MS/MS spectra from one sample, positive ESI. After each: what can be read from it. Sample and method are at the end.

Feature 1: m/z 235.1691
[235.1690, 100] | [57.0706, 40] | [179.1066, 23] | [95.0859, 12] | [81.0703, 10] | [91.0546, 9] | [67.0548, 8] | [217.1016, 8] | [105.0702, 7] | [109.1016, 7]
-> Likely formula C15H22O2 ([M+H]+, ion C15H23O2+). (p = 0.95). Retention time: 3.0 min.
Ranked candidates for C15H22O2 [M+H]+: 3,5-Ditert-butyl-4-hydroxybenzaldehyde, CC(C)(C)c1cc(C=O)cc(C(C)(C)C)c1O: 11%; 3,5-Di-tert-butylsalicylaldehyde, CC(C)(C)c1cc(C=O)c(O)c(C(C)(C)C)c1: 11%; 3,5-Di-tert-butylbenzoic acid, CC(C)(C)c1cc(C(=O)O)cc(C(C)(C)C)c1: 4%; none of these: 74%
Fragment ions: 235.1690 C15H23O2+ precursor; 179.1066 C11H15O2+ (loss of C4H8); 109.1016 C8H13+ (loss of C7H10O2); 105.0702 C8H9+ (loss of C7H14O2); 95.0859 C7H11+ (loss of C8H12O2); 91.0546 C7H7+ (loss of C8H16O2); 81.0703 C6H9+ (loss of C9H14O2); 67.0548 C5H7+ (loss of C10H16O2); 57.0706 C4H9+ (loss of C11H14O2)

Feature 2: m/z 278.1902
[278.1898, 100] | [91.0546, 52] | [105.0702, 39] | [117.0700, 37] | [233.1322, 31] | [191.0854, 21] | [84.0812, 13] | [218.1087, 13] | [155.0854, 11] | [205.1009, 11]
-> Level 2: Amitriptyline | C20H23N | [M+H]+ | CN(C)CCC=C1c2ccccc2CCc2ccccc21. Compound class: Benzenoids / Dibenzocycloheptenes. Retention time: 2.5 min.
Fragment ions: 278.1898 C20H24N+ precursor; 233.1322 C18H17+ (loss of C2H7N); 218.1087 C17H14+•; 205.1009 C16H13+ (piece *C=C1c2ccccc2CCc2ccccc21); 191.0854 C15H11+ (loss of C5H13N); 155.0854 C12H11+ (loss of C8H13N); 117.0700 C9H9+ (loss of C11H15N); 105.0702 C8H9+ (loss of C12H15N); 91.0546 C7H7+ benzyl/tropylium; 84.0812 C5H10N+ (loss of C15H14)

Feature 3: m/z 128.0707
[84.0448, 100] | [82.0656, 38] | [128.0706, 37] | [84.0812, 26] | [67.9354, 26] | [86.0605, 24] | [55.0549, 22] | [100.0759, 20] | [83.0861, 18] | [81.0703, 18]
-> Composition C6H10NO2+; not identified further. (p = 0.92). Retention time: 2.9 min.
Fragment ions: 128.0706 C6H10NO2+ precursor; 100.0759 C5H10NO+ (loss of CO); 86.0605 C4H8NO+ (loss of C2H2O); 84.0812 C5H10N+ (loss of CO2); 84.0448 C4H6NO+ (loss of C2H4O); 82.0656 C5H8N+ (loss of CH2O2); 55.0549 C4H7+ (loss of C2H3NO2)

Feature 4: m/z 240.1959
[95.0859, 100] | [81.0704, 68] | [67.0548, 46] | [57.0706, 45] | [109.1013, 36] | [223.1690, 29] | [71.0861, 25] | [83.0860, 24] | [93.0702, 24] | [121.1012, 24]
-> Likely formula C14H22O2 ([M+NH4]+, ion C14H26NO2+). (p = 0.94). Retention time: 2.6 min.
Fragment ions: 223.1690 C14H23O2+ (loss of NH3); 121.1012 C9H13+ (loss of C5H13NO2); 109.1013 C8H13+ (loss of C6H13NO2); 95.0859 C7H11+ (loss of C7H15NO2); 93.0702 C7H9+ (loss of C7H17NO2); 83.0860 C6H11+ (loss of C8H15NO2); 81.0704 C6H9+ (loss of C8H17NO2); 71.0861 C5H11+ (loss of C9H15NO2); 67.0548 C5H7+ (loss of C9H19NO2); 57.0706 C4H9+ (loss of C10H17NO2)

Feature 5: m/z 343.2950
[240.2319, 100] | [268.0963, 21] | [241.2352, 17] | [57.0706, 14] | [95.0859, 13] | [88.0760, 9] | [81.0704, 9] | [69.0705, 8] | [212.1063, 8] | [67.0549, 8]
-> Composition C19H39N2O3+; not identified further. Likely class: Carboxylic acids and derivatives. (p = 1.00). Retention time: 2.9 min.
Fragment ions: 240.2319 C15H30NO+ (loss of C4H9NO2); 95.0859 C7H11+; 88.0760 C4H10NO+; 81.0704 C6H9+; 69.0705 C5H9+; 67.0549 C5H7+; 57.0706 C4H9+

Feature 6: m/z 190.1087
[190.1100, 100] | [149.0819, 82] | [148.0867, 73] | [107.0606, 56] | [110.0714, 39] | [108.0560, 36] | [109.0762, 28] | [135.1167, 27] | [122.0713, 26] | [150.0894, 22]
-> Composition C9H12N5+; not identified further. (p = 0.97). Retention time: 3.7 min.
Fragment ions: 190.1100 C9H12N5+ precursor; 150.0894 C7H10N4+•; 149.0819 C7H9N4+ (loss of C2H3N); 148.0867 C8H10N3+ (loss of CH2N2); 122.0713 C6H8N3+ (loss of C3H4N2); 110.0714 C5H8N3+ (loss of C4H4N2); 109.0762 C6H9N2+ (loss of C3H3N3); 108.0560 C5H6N3+ (loss of C4H6N2); 107.0606 C6H7N2+ (loss of C3H5N3)

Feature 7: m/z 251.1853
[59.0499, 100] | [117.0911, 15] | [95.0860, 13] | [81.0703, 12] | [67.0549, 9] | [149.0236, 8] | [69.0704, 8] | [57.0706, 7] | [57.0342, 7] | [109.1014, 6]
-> Likely formula C12H26O5 ([M+H]+, ion C12H27O5+). Likely class: Organooxygen compounds. (p = 0.99). Retention time: 2.3 min.
Ranked candidates for C12H26O5 [M+H]+: Tetrapropylene glycol, CC(O)COC(C)COC(C)COC(C)CO: 42%; CCC(O)OC(C)COCC(C)OC(O)CC: 5%; CC(O)COC(C)COCC(C)OCC(C)O: 3%; none of these: 50%
Fragment ions: 117.0911 C6H13O2+ (loss of C6H14O3); 109.1014 C8H13+ (loss of C4H14O5); 95.0860 C7H11+ (loss of C5H16O5); 81.0703 C6H9+ (loss of C6H18O5); 69.0704 C5H9+ (loss of C7H18O5); 67.0549 C5H7+ (loss of C7H20O5); 59.0499 C3H7O+ (loss of C9H20O4); 57.0706 C4H9+ (loss of C8H18O5); 57.0342 C3H5O+ (loss of C9H22O4)

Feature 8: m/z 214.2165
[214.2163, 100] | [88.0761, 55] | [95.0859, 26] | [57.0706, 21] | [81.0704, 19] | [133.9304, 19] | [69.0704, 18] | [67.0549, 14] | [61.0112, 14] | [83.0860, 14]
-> Composition C13H28NO+; not identified further. (p = 1.00). Retention time: 3.1 min.
Fragment ions: 214.2163 C13H28NO+ precursor; 95.0859 C7H11+ (loss of C6H17NO); 88.0761 C4H10NO+ (loss of C9H18); 83.0860 C6H11+ (loss of C7H17NO); 81.0704 C6H9+ (loss of C7H19NO); 69.0704 C5H9+ (loss of C8H19NO); 67.0549 C5H7+ (loss of C8H21NO); 57.0706 C4H9+ (loss of C9H19NO)

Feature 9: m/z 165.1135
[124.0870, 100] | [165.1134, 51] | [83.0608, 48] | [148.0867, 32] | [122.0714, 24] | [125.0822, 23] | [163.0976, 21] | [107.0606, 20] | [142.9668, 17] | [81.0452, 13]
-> Composition C8H13N4+; not identified further. (p = 1.00). Retention time: 3.7 min.
Fragment ions: 165.1134 C8H13N4+ precursor; 148.0867 C8H10N3+ (loss of NH3); 125.0822 C5H9N4+ (loss of C3H4); 124.0870 C6H10N3+ (loss of C2H3N); 122.0714 C6H8N3+ (loss of C2H5N); 107.0606 C6H7N2+ (loss of C2H6N2); 83.0608 C4H7N2+ (loss of C4H6N2); 81.0452 C4H5N2+ (loss of C4H8N2)

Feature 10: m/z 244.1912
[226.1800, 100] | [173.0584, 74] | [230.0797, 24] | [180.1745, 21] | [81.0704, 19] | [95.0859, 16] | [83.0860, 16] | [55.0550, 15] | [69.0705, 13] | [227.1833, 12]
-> Likely formula C13H25NO3 ([M+H]+, ion C13H26NO3+). Likely class: Fatty Acyls. (p = 0.93). Retention time: 2.5 min.
Ranked candidates for C13H25NO3 [M+H]+: 13-amino-13-oxotridecanoic acid, NC(=O)CCCCCCCCCCCC(=O)O (in silico): 21%; none of these: 79%
Fragment ions: 226.1800 C13H24NO2+ (loss of H2O); 180.1745 C12H22N+ (loss of CH2O2 + H2O); 95.0859 C7H11+ (loss of C6H15NO3); 83.0860 C6H11+ (loss of C7H15NO3); 81.0704 C6H9+ (loss of C7H17NO3); 69.0705 C5H9+ (loss of C8H17NO3); 55.0550 C4H7+ (loss of C9H19NO3)

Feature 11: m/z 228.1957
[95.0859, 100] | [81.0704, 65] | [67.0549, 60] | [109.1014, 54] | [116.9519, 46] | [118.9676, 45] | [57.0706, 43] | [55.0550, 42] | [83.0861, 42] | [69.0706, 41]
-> Composition C13H26NO2+; not identified further. (p = 0.99). Retention time: 3.1 min.
Fragment ions: 109.1014 C8H13+ (loss of C5H13NO2); 95.0859 C7H11+ (loss of C6H15NO2); 83.0861 C6H11+ (loss of C7H15NO2); 81.0704 C6H9+ (loss of C7H17NO2); 69.0706 C5H9+ (loss of C8H17NO2); 67.0549 C5H7+ (loss of C8H19NO2); 57.0706 C4H9+ (loss of C9H17NO2); 55.0550 C4H7+ (loss of C9H19NO2)

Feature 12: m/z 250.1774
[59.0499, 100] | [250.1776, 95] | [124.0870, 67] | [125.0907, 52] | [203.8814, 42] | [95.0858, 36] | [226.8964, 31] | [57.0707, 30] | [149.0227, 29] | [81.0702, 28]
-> Composition C13H25NNaO2+; not identified further. Another ion of the same compound would help confirm this. (p = 0.95). Retention time: 3.2 min.
Fragment ions: 250.1776 C13H25NNaO2+ precursor; 95.0858 C7H11+ (loss of C6H14NNaO2); 81.0702 C6H9+ (loss of C7H16NNaO2); 59.0499 C3H7O+ (loss of C10H18NNaO); 57.0707 C4H9+ (loss of C9H16NNaO2)

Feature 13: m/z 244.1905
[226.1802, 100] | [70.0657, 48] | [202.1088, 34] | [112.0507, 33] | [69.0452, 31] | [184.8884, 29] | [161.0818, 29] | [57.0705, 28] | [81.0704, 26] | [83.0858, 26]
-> Composition C13H26NO3+; not identified further. (p = 0.97). Retention time: 3.7 min.
Fragment ions: 226.1802 C13H24NO2+ (loss of H2O); 83.0858 C6H11+ (loss of C7H15NO3); 81.0704 C6H9+ (loss of C7H17NO3); 57.0705 C4H9+ (loss of C9H17NO3)

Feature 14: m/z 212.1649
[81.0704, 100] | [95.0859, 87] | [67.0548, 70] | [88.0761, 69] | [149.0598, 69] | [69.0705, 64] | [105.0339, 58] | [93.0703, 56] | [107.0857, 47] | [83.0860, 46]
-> Composition C12H22NO2+; not identified further. (p = 0.93). Retention time: 2.5 min.
Fragment ions: 107.0857 C8H11+ (loss of C4H11NO2); 105.0339 C7H5O+ (loss of C5H17NO); 95.0859 C7H11+ (loss of C5H11NO2); 93.0703 C7H9+ (loss of C5H13NO2); 83.0860 C6H11+ (loss of C6H11NO2); 81.0704 C6H9+ (loss of C6H13NO2); 69.0705 C5H9+ (loss of C7H13NO2); 67.0548 C5H7+ (loss of C7H15NO2)

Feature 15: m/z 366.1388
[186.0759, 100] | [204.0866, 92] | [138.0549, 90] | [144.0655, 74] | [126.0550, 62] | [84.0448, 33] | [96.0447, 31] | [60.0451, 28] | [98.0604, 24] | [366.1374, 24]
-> Composition C14H24NO10+; not identified further. Likely class: Organooxygen compounds. (p = 1.00). Retention time: 3.6 min.
Fragment ions: 366.1374 C14H24NO10+ precursor; 204.0866 C8H14NO5+ (loss of C6H10O5); 186.0759 C8H12NO4+ (loss of C6H12O6); 144.0655 C6H10NO3+; 138.0549 C7H8NO2+; 126.0550 C6H8NO2+; 98.0604 C5H8NO+; 96.0447 C5H6NO+; 84.0448 C4H6NO+; 60.0451 C2H6NO+

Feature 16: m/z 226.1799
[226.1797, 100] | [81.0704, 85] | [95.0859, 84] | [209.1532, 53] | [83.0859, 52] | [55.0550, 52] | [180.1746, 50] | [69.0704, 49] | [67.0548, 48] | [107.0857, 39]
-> Composition C13H24NO2+; not identified further. (p = 1.00) Co-elutes with scan 10, which gives this ion as a fragment: possibly formed in the source. Retention time: 2.6 min.
Fragment ions: 226.1797 C13H24NO2+ precursor; 209.1532 C13H21O2+ (loss of NH3); 180.1746 C12H22N+ (loss of CH2O2); 107.0857 C8H11+ (loss of C5H13NO2); 95.0859 C7H11+ (loss of C6H13NO2); 83.0859 C6H11+ (loss of C7H13NO2); 81.0704 C6H9+ (loss of C7H15NO2); 69.0704 C5H9+ (loss of C8H15NO2); 67.0548 C5H7+ (loss of C8H17NO2); 55.0550 C4H7+ (loss of C9H17NO2)

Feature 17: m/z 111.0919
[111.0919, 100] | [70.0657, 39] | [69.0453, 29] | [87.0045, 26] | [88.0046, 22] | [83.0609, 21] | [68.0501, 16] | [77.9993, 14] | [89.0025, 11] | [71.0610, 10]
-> Composition C6H11N2+; not identified further. (p = 1.00). Retention time: 3.6 min.
Fragment ions: 111.0919 C6H11N2+ precursor; 83.0609 C4H7N2+ (loss of C2H4); 71.0610 C3H7N2+ (loss of C3H4); 70.0657 C4H8N+ (loss of C2H3N); 69.0453 C3H5N2+ (loss of C3H6); 68.0501 C4H6N+ (loss of C2H5N)

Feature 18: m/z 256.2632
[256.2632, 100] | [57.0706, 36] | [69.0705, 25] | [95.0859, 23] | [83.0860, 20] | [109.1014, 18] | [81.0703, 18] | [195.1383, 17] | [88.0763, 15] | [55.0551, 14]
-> Composition C16H34NO+; not identified further. (p = 0.99). Retention time: 3.1 min.
Fragment ions: 256.2632 C16H34NO+ precursor; 109.1014 C8H13+ (loss of C8H21NO); 95.0859 C7H11+ (loss of C9H23NO); 83.0860 C6H11+ (loss of C10H23NO); 81.0703 C6H9+ (loss of C10H25NO); 69.0705 C5H9+ (loss of C11H25NO); 57.0706 C4H9+ (loss of C12H25NO); 55.0551 C4H7+

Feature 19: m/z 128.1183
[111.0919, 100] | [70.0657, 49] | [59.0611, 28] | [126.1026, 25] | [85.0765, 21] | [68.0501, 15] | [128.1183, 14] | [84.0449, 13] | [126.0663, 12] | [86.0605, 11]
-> Composition C6H14N3+; not identified further. (p = 0.99). Retention time: 3.6 min.
Fragment ions: 128.1183 C6H14N3+ precursor; 111.0919 C6H11N2+ (loss of NH3); 85.0765 C4H9N2+ (loss of C2H5N); 70.0657 C4H8N+ (loss of C2H6N2); 68.0501 C4H6N+ (loss of C2H8N2); 59.0611 C2H7N2+ (loss of C4H7N)

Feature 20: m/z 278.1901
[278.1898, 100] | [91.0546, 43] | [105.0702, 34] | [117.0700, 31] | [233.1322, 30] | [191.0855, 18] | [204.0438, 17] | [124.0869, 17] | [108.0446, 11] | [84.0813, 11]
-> Composition C20H24N+; not identified further. Likely class: Dibenzocycloheptenes. (p = 1.00). Retention time: 3.4 min.
Fragment ions: 278.1898 C20H24N+ precursor; 233.1322 C18H17+ (loss of C2H7N); 191.0855 C15H11+ (loss of C5H13N); 117.0700 C9H9+ (loss of C11H15N); 105.0702 C8H9+ (loss of C12H15N); 91.0546 C7H7+ (loss of C13H17N); 84.0813 C5H10N+ (loss of C15H14)

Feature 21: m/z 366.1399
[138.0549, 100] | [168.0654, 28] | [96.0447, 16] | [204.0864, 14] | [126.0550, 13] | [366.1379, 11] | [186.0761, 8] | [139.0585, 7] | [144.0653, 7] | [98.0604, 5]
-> Gal.beta.1-4GlcNAc, CC(=O)NC1C(O)OC(CO)C(OC2OC(CO)C(O)C(O)C2O)C1O or a close isomer (C14H25NO11, [M+H-H2O]+). Likely class: Organooxygen compounds. (p = 0.95). Retention time: 2.4 min.
Ranked candidates for C14H25NO11 [M+H-H2O]+: Gal.beta.1-4GlcNAc, CC(=O)NC1C(O)OC(CO)C(OC2OC(CO)C(O)C(O)C2O)C1O: 32%; Glycan Lacto-N-biose, CC(=O)NC1C(O)OC(CO)C(O)C1OC1OC(CO)C(O)C(O)C1O: 6%; none of these: 62%
Fragment ions: 366.1379 C14H24NO10+ precursor; 204.0864 C8H14NO5+ (loss of C6H10O5); 186.0761 C8H12NO4+ (loss of C6H12O6); 168.0654 C8H10NO3+ (loss of C6H14O7); 144.0653 C6H10NO3+; 138.0549 C7H8NO2+; 126.0550 C6H8NO2+; 98.0604 C5H8NO+; 96.0447 C5H6NO+

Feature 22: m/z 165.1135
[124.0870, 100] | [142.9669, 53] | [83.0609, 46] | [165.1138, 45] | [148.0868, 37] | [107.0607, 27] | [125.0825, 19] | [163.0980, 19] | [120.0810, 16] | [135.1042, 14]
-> Composition C8H13N4+; not identified further. (p = 1.00). Retention time: 3.3 min.
Fragment ions: 165.1138 C8H13N4+ precursor; 148.0868 C8H10N3+ (loss of NH3); 125.0825 C5H9N4+ (loss of C3H4); 124.0870 C6H10N3+ (loss of C2H3N); 107.0607 C6H7N2+ (loss of C2H6N2); 83.0609 C4H7N2+ (loss of C4H6N2)

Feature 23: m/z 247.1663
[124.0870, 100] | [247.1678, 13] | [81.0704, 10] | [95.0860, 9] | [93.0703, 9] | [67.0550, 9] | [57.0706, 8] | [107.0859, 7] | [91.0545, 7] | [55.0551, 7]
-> Composition C12H19N6+; not identified further. (p = 0.90). Retention time: 2.3 min.
Fragment ions: 247.1678 C12H19N6+ precursor; 124.0870 C6H10N3+ (loss of C6H9N3); 107.0859 C8H11+ (loss of C4H8N6); 95.0860 C7H11+ (loss of C5H8N6); 93.0703 C7H9+ (loss of C5H10N6); 91.0545 C7H7+ (loss of C5H12N6); 81.0704 C6H9+ (loss of C6H10N6); 67.0550 C5H7+ (loss of C7H12N6); 57.0706 C4H9+ (loss of C8H10N6); 55.0551 C4H7+ (loss of C8H12N6)

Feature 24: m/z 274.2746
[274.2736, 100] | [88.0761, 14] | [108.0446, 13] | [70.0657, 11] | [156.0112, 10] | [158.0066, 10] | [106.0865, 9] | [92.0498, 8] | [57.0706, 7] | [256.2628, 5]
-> Composition C16H36NO2+; not identified further. (p = 0.99). Retention time: 2.6 min.
Fragment ions: 274.2736 C16H36NO2+ precursor; 256.2628 C16H34NO+ (loss of H2O); 57.0706 C4H9+

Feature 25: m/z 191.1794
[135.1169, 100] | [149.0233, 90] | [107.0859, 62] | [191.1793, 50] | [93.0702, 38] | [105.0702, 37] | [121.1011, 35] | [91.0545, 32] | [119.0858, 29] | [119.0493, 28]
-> Composition C14H23+; not identified further. (p = 1.00). Retention time: 3.1 min.
Fragment ions: 191.1793 C14H23+ precursor; 135.1169 C10H15+ (loss of C4H8); 121.1011 C9H13+ (loss of C5H10); 119.0858 C9H11+ (loss of C5H12); 107.0859 C8H11+ (loss of C6H12); 105.0702 C8H9+ (loss of C6H14); 93.0702 C7H9+ (loss of C7H14); 91.0545 C7H7+ (loss of C7H16)

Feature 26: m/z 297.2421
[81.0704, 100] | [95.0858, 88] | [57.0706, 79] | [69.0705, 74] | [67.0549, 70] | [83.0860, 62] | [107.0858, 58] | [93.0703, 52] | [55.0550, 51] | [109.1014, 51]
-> Composition C18H33O3+; not identified further. (p = 1.00). Retention time: 2.9 min.
Fragment ions: 109.1014 C8H13+ (loss of C10H20O3); 107.0858 C8H11+ (loss of C10H22O3); 95.0858 C7H11+; 93.0703 C7H9+; 83.0860 C6H11+; 81.0704 C6H9+; 69.0705 C5H9+; 67.0549 C5H7+; 57.0706 C4H9+; 55.0550 C4H7+

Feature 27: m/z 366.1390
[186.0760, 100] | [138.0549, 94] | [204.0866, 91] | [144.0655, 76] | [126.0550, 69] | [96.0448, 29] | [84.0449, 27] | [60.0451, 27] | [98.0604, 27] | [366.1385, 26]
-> Composition C14H24NO10+; not identified further. Likely class: Organooxygen compounds. (p = 1.00). Retention time: 3.1 min.
Fragment ions: 366.1385 C14H24NO10+ precursor; 204.0866 C8H14NO5+ (loss of C6H10O5); 186.0760 C8H12NO4+ (loss of C6H12O6); 144.0655 C6H10NO3+; 138.0549 C7H8NO2+; 126.0550 C6H8NO2+; 98.0604 C5H8NO+; 96.0448 C5H6NO+; 84.0449 C4H6NO+; 60.0451 C2H6NO+

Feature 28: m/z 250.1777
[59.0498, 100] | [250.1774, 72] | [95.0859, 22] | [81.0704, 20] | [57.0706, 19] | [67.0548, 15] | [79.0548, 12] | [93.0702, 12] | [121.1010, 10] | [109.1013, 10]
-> Composition C13H25NNaO2+; not identified further. Another ion of the same compound would help confirm this. (p = 0.96). Retention time: 2.6 min.
Fragment ions: 250.1774 C13H25NNaO2+ precursor; 121.1010 C9H13+ (loss of C4H12NNaO2); 109.1013 C8H13+ (loss of C5H12NNaO2); 95.0859 C7H11+ (loss of C6H14NNaO2); 93.0702 C7H9+ (loss of C6H16NNaO2); 81.0704 C6H9+ (loss of C7H16NNaO2); 79.0548 C6H7+ (loss of C7H18NNaO2); 67.0548 C5H7+ (loss of C8H18NNaO2); 59.0498 C3H7O+ (loss of C10H18NNaO); 57.0706 C4H9+ (loss of C9H16NNaO2)

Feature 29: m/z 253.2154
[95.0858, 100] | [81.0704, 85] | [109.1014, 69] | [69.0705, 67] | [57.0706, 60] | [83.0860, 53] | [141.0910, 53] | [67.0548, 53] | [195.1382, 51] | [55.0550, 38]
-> Composition C16H29O2+; not identified further. Likely class: Fatty Acyls. (p = 1.00). Retention time: 2.8 min.
Fragment ions: 195.1382 C12H19O2+ (loss of C4H10); 141.0910 C8H13O2+ (loss of C8H16); 109.1014 C8H13+ (loss of C8H16O2); 95.0858 C7H11+ (loss of C9H18O2); 83.0860 C6H11+ (loss of C10H18O2); 81.0704 C6H9+ (loss of C10H20O2); 69.0705 C5H9+ (loss of C11H20O2); 67.0548 C5H7+ (loss of C11H22O2); 57.0706 C4H9+ (loss of C12H20O2); 55.0550 C4H7+ (loss of C12H22O2)

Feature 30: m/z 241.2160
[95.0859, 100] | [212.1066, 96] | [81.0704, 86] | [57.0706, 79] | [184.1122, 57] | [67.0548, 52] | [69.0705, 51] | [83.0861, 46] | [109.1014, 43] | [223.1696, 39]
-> Likely formula C15H28O2 ([M+H]+, ion C15H29O2+). (p = 0.98). Retention time: 2.8 min.
Fragment ions: 109.1014 C8H13+ (loss of C7H16O2); 95.0859 C7H11+ (loss of C8H18O2); 83.0861 C6H11+ (loss of C9H18O2); 81.0704 C6H9+ (loss of C9H20O2); 69.0705 C5H9+ (loss of C10H20O2); 67.0548 C5H7+ (loss of C10H22O2); 57.0706 C4H9+ (loss of C11H20O2)

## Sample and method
Organism: Mus musculus
Instrument: Q Exactive
Study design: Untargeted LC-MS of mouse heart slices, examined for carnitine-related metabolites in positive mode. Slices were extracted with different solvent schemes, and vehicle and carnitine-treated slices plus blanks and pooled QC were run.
Method: C8 column, positive mode, Q Exactive
Run type: standard
Data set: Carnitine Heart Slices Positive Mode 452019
Tags: Positive Polarity, C8 Column, Mice, Carnitine, Heart Slices, LCMS
